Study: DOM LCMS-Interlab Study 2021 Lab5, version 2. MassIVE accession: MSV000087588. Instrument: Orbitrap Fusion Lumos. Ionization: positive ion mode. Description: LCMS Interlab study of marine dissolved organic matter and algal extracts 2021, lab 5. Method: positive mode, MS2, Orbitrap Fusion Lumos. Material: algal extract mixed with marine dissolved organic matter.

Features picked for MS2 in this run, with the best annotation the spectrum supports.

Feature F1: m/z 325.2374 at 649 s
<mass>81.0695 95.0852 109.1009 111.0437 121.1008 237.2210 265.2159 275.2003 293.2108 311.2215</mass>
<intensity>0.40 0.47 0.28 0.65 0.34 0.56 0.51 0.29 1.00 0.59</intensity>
<label>"C6H9+" "C7H11+" "C8H13+" "C6H7O2+" "C9H13+" "C16H29O+ (C3H4O3 lost)" "C17H29O2+ (C2H4O2 lost)" "C18H27O2+ (CH6O2 lost)" "C18H29O3+ (CH4O lost)" "C18H31O4+ (CH2 lost)"</label>
-> Ion formula C19H33O4+; adduct and structure open.

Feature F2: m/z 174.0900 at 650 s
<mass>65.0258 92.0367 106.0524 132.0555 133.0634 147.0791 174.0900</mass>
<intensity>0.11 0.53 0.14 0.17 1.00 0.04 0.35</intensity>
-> No annotation.

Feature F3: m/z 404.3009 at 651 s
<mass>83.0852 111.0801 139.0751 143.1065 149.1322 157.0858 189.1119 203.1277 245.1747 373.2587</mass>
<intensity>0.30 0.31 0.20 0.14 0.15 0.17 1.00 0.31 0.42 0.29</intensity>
<label>"C6H11+" "C7H11O+" "C8H11O2+" "C8H15O2+" "C11H17+" "C8H13O3+" "C9H17O4+" "C10H19O4+" "C13H25O4+" "C20H37O6+ (CH5N lost)"</label>
-> Ion formula C21H42NO6+; adduct and structure open.

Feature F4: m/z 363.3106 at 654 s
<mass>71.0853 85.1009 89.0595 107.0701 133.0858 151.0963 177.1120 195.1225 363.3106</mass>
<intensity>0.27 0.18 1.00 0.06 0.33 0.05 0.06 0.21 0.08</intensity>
<label>"C5H11+" "C6H13+" "" "C4H11O3+" "" "C6H15O4+" "" "C8H19O5+" "C20H43O5+ precursor"</label>
-> Ion formula C20H43O5+; adduct and structure open.

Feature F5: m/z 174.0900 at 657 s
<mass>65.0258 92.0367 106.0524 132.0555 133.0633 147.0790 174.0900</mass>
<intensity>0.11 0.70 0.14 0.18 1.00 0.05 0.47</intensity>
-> Not annotated.

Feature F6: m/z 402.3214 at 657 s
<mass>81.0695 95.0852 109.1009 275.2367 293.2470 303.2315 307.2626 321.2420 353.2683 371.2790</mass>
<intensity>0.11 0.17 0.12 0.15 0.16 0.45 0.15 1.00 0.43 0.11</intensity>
<label>"C6H9+" "C7H11+" "C8H13+" "C19H31O+" "C19H33O2+" "C20H31O2+ (C2H13NO3 lost)" "C20H35O2+ (C2H9NO3 lost)" "C20H33O3+ (C2H11NO2 lost)" "C21H37O4+ (CH7NO lost)" "C21H39O5+ (CH5N lost)"</label>
-> Ion formula C22H44NO5+; adduct and structure open.

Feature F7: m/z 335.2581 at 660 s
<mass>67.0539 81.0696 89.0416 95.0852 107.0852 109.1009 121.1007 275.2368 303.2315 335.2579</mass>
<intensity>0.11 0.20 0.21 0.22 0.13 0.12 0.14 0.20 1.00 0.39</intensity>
<label>"C5H7+" "C6H9+" "" "C7H11+" "C8H11+" "C8H13+" "C9H13+" "C19H31O+ (C2H4O2 lost)" "C20H31O2+ (CH4O lost)" "C21H35O3+ precursor"</label>
-> Ion formula C21H35O3+; adduct and structure open.

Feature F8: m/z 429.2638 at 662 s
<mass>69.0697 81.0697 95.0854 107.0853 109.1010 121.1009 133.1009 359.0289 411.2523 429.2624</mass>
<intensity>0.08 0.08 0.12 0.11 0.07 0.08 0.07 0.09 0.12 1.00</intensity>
<label>"C5H9+" "C6H9+" "C7H11+" "C8H11+" "C8H13+" "C9H13+" "C10H13+" "" "C26H35O4+ (H2O lost)" "C26H37O5+ precursor"</label>
-> Ion formula probably C26H37O5+.
